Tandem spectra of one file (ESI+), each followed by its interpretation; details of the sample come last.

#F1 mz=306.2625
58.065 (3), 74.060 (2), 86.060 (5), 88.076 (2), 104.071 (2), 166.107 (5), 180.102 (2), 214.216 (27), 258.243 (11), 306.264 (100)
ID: Tentative composition C16H36NO4+. Eluted at 285 s.

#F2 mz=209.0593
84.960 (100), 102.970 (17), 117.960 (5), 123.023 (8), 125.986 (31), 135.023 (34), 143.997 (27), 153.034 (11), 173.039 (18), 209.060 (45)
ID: Not annotated. Eluted at 323 s.

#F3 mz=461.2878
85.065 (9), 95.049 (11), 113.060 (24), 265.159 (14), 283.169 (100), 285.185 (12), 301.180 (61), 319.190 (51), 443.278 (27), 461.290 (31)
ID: Composition C27H41O6+; not identified further. Eluted at 283 s.

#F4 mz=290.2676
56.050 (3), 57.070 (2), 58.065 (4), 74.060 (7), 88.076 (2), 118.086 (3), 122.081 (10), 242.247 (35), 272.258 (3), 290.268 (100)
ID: Ion C16H36NO3+, likely [M+H]+ of C16H35NO3; structure open. Class: Organonitrogen compounds. Eluted at 321 s.
Candidates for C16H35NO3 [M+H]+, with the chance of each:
  N,N-bis(2-hydroxyethyl)dodecan-1-amine oxide, CCCCCCCCCCCC[N+]([O-])(CCO)CCO (0.49)
  something else (0.51)

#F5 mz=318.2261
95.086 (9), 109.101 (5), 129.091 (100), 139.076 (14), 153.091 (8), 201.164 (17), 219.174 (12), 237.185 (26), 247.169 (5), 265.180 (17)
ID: Tentative composition C16H32NO5+. Eluted at 309 s.

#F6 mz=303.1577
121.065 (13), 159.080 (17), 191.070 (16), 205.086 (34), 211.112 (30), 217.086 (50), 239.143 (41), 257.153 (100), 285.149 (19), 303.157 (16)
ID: Composition C18H23O4+; not identified further. Eluted at 306 s.

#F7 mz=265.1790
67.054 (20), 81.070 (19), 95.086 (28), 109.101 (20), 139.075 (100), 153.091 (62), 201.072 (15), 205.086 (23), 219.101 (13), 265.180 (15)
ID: Composition C16H25O3+; not identified further. Eluted at 309 s.

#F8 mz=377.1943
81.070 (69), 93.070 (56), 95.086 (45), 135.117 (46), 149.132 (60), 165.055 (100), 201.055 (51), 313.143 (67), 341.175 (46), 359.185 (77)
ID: Composition C21H29O6+; not identified further. Eluted at 297 s.

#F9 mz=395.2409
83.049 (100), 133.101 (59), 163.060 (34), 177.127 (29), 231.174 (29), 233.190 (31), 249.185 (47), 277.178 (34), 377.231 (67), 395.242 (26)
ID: Ion C22H35O6+, likely [M+H]+ of C22H34O6; structure open. Eluted at 322 s.

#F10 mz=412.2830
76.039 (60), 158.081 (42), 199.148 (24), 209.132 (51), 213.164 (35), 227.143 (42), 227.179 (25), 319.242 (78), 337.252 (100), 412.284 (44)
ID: Composition C26H38NO3+; not identified further. Class: Steroids and steroid derivatives. Possibly formed in the source. Eluted at 301 s.

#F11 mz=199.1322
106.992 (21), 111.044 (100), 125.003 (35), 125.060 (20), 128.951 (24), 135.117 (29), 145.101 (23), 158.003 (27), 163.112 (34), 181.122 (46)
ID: Ion C11H19O3+, likely [M+H]+ of C11H18O3; structure open. Eluted at 327 s.

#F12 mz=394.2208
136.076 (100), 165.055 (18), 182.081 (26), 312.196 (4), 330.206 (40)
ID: Ion C21H32NO6+, likely [M+H]+ of C21H31NO6; structure open. Class: Carboxylic acids and derivatives. Eluted at 287 s.
Candidates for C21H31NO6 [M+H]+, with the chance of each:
  O=C(O)CCCCCCCCCCC(=O)NC(Cc1ccc(O)cc1)C(=O)O (in silico) (0.19)
  something else (0.81)

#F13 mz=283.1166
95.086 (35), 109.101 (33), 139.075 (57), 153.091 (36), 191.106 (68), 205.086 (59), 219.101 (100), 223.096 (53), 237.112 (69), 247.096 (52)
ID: Ion C14H19O6+, likely [M+H]+ of C14H18O6; structure open. Eluted at 309 s.

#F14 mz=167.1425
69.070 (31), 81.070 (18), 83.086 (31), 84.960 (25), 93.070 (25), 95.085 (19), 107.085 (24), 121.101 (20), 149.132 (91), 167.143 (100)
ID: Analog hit: 12-Hydroxy lauric acid | O=C(O)CCCCCCCCCCCO | [M+H-2H2O]+ | delta -14.0157 | -CH2. That gives C11H19O+. The scaffold is a hypothesis. Eluted at 303 s.

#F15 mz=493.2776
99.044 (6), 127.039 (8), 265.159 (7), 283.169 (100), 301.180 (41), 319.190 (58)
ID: Composition C27H41O8+; not identified further. Class: Steroids and steroid derivatives. Eluted at 297 s.

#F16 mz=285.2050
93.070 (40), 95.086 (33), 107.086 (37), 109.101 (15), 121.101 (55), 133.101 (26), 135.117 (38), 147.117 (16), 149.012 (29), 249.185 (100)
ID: Composition C16H29O4+; not identified further. Eluted at 299 s.

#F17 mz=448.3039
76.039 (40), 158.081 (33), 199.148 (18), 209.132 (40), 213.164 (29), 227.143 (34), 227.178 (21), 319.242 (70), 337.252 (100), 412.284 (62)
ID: [M+H-H2O]+, C26H43NO6, CC(CCC(=O)NCC(=O)O)C1CCC2C3C(O)CC4CC(O)CCC4(C)C3CC(O)C12C, glycocholic acid [level 2]. Compound class: Lipids and lipid-like molecules > Steroids and steroid derivatives. Eluted at 301 s.

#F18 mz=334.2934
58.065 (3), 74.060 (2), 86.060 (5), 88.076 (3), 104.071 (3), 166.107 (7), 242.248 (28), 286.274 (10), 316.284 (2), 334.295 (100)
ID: Composition C18H40NO4+; not identified further. Class: Organonitrogen compounds. Eluted at 321 s.

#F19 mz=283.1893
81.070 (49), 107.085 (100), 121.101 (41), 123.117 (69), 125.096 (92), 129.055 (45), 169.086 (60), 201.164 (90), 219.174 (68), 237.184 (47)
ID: Ion C16H27O4+, likely [M+H]+ of C16H26O4; structure open. Eluted at 322 s.

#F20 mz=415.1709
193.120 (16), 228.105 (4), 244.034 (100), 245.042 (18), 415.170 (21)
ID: Ion C21H28NaO7+, likely [M+Na]+ of C21H28O7; structure open. Class: Coumarins and derivatives. Eluted at 286 s.
Candidates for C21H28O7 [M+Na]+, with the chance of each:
  CC(=CCOc1c(CCC(=O)O)c(O)cc2occc12)CCC(O)C(C)(C)O (0.14)
  COc1cc2ccc(=O)oc2c(OC)c1OCC=C(C)CCC(O)C(C)(C)O (in silico) (0.12)
  Altissimacoumarin C, COc1cc2ccc(=O)oc2c(OC)c1OCC(O)C(C)(O)CCC=C(C)C (0.05)
  something else (0.69)

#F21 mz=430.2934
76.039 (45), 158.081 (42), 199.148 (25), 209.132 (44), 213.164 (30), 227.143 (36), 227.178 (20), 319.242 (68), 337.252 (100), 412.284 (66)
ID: Putatively glycocholic acid (C26H43NO6, [M+H-2H2O]+): C1(O)CC2C(C(O)CC3CC(O)CCC32C)C2CCC(C(C)CCC(=O)NCC(=O)O)C12C. Class: Lipids and lipid-like molecules > Steroids and steroid derivatives. Eluted at 301 s.

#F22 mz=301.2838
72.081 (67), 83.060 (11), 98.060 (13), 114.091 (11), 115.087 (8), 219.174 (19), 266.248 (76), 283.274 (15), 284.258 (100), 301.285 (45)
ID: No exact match. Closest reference: 3-hydroxylauroyl putrescine, CCCCCCCCCC(O)CC(=O)NCCCCN ([M+H]+ 287.2693), shifted by +14.0157 (+CH2). So [M+H]+ of C17H36N2O2. Suggests one more CH2 (methylated form or homolog). Eluted at 298 s.

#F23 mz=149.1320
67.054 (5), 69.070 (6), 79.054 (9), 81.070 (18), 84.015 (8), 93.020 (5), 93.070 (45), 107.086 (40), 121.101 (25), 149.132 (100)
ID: Composition C11H17+; not identified further. Possibly formed in the source. Eluted at 303 s.

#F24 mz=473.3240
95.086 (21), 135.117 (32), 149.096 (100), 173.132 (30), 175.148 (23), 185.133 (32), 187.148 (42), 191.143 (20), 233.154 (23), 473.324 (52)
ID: Ion C29H45O5+, likely [M+H]+ of C29H44O5; structure open. Eluted at 322 s.

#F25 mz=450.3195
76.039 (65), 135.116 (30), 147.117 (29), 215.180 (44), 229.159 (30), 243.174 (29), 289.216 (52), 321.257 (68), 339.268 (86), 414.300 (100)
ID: C26H43NO5, [M+H]+: Glycoursodeoxycholic acid or an isomer (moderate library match). CC(CCC(=O)NCC(=O)O)C1CCC2C3C(O)CC4CC(O)CCC4(C)C3CCC12C Alternative with the same formula: glycodeoxycholic acid (CC(CCC(=O)NCC(=O)O)C1CCC2C3CCC4CC(O)CCC4(C)C3CC(O)C12C). Class: Lipids and lipid-like molecules / Steroids and steroid derivatives. Eluted at 319 s.

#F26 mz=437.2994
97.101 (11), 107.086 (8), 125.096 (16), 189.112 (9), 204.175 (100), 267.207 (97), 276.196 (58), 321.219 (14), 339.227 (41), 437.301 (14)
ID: Tentative composition C24H41N2O5+. Eluted at 316 s.

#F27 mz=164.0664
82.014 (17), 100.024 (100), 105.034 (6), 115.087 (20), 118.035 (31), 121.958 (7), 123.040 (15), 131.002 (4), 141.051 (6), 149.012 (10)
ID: Unknown. Eluted at 310 s.

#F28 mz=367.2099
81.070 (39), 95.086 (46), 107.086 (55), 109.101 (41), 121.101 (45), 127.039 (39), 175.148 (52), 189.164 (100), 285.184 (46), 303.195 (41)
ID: Composition C20H31O6+; not identified further. Eluted at 319 s.

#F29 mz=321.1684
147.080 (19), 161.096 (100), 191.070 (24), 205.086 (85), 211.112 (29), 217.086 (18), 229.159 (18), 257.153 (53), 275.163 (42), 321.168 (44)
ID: Composition C18H25O5+; not identified further. Eluted at 305 s.

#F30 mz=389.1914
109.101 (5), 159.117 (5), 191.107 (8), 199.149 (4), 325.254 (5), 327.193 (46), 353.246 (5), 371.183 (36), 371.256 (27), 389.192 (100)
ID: Ion C20H30NaO6+, likely [M+Na]+ of C20H30O6; structure open. Eluted at 320 s.

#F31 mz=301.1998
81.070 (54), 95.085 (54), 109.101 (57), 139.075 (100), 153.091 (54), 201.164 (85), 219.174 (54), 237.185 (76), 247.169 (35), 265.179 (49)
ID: Ion C16H29O5+, likely [M+H]+ of C16H28O5; structure open. Eluted at 309 s.
Candidates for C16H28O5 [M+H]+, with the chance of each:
  O=C(O)CCCCCCCC(=O)CCCCCCC(=O)O (in silico) (0.11)
  something else (0.89)

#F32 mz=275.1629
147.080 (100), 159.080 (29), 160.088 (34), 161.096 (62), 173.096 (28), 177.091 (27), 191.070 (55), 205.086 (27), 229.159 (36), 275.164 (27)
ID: Composition C17H23O3+; not identified further. Eluted at 305 s.

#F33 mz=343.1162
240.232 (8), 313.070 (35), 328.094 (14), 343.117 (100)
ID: Ion C19H19O6+, likely [M+H]+ of C19H18O6; structure open. Eluted at 325 s.
Candidates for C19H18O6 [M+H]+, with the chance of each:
  6-Demethoxytangeretin, COc1ccc(-c2cc(=O)c3c(OC)cc(OC)c(OC)c3o2)cc1 (0.28)
  Scutellarein tetramethyl ether, COc1ccc(-c2cc(=O)c3c(OC)c(OC)c(OC)cc3o2)cc1 (0.07)
  zapotin, COc1cccc(OC)c1-c1cc(=O)c2c(OC)c(OC)ccc2o1 (0.06)
  something else (0.59)

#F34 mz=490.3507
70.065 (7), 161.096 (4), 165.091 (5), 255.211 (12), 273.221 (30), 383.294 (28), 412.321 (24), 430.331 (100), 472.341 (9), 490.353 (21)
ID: Composition C29H48NO5+; not identified further. Class: Steroids and steroid derivatives. Eluted at 307 s.

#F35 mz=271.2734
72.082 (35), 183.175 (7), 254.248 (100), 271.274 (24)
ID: Ion C16H35N2O+, likely [M+H]+ of C16H34N2O; structure open. Class: Fatty Acyls. Eluted at 312 s.
Candidates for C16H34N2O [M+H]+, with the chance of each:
  putrescine-C12:0, CCCCCCCCCCCC(=O)NCCCCN (0.30)
  something else (0.70)

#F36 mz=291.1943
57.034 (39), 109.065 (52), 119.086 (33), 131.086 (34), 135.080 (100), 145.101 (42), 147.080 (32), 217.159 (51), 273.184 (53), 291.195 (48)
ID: Composition C18H27O3+; not identified further. Eluted at 327 s.

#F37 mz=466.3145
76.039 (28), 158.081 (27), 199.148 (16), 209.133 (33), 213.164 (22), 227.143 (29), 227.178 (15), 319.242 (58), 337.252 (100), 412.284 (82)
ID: [M+H]+, C26H43NO6, CC(CCC(=O)NCC(=O)O)C1CCC2C3C(O)CC4CC(O)CCC4(C)C3CC(O)C12C, glycocholic acid [level 2]. Class: Lipids and lipid-like molecules > Steroids and steroid derivatives. Eluted at 302 s.

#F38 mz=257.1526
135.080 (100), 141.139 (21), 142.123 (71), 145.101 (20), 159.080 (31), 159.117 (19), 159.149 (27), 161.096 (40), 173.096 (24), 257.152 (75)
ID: Composition C17H21O2+; not identified further. Eluted at 306 s.

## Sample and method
Source: Pan troglodytes
MS platform: Q Exactive
Preparation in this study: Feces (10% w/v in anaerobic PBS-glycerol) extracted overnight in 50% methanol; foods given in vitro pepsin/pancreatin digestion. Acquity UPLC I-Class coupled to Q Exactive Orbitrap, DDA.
Method: LC-MS/MS, Q Exactive, DDA
Material: feces
Extract: 50% methanol
Study: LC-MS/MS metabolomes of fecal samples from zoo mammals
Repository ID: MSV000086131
